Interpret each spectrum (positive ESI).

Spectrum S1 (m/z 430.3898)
57.0708 17 C4H9+
59.0613 8
71.0864 16 C5H11+
81.0707 7 C6H9+
85.1020 9 C6H13+
95.0861 9 C7H11+
98.0971 14 C6H12N+
116.1073 7 C6H14NO+
156.1388 12 C9H18NO+
174.1492 30 C9H20NO2+
297.2794 49 C19H37O2+ loss of C6H15NO2
311.2949 36 C20H39O2+ loss of C5H13NO2
312.2975 7
430.3899 100 C25H52NO4+ precursor
-> C25H52NO4+; most likely C25H51NO4 as [M+H]+. No structure assigned. Likely class: Fatty Acyls. Confidence 0.78. It comes off at 304 s.

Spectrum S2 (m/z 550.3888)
59.0613 40
60.0817 5 C3H10N+
86.0973 22 C5H12N+
88.1129 22 C5H14N+
91.9307 11
102.1284 5 C6H16N+
104.1076 84 C5H14NO+
125.0005 14 C2H6O4P+
184.0737 100
258.1124 3
351.9518 3
471.7998 3
532.3718 8
550.3866 43 C28H57NO7P+ precursor
-> lysophosphatidylcholine; LPC 20:1; C28H56NO7P; [M+H]+. The chain is known only by its carbons and double bonds. It comes off at 308 s.

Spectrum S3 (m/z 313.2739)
57.0345 9 C3H5O+
57.0708 36 C4H9+
67.0551 6 C5H7+
69.0707 13 C5H9+
71.0864 33 C5H11+
81.0706 22 C6H9+
83.0863 13 C6H11+
85.1020 19 C6H13+
91.9315 4
95.0864 28 C7H11+
97.1016 9 C7H13+
109.1018 16 C8H13+
123.1174 5 C9H15+ loss of C10H22O3
313.2743 100 C19H37O3+ precursor
-> Composition C19H37O3+; not identified further. Likely class: Glycerolipids. Confidence 1.00. It comes off at 314 s.

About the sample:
Organism or sample type: Homo sapiens
MS platform: Q-Exactive
Preparation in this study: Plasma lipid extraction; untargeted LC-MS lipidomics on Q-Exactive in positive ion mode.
Clinical group: early-stage lung cancer
Material: plasma
Method: positive mode LC-MS, Q-Exactive
Dataset: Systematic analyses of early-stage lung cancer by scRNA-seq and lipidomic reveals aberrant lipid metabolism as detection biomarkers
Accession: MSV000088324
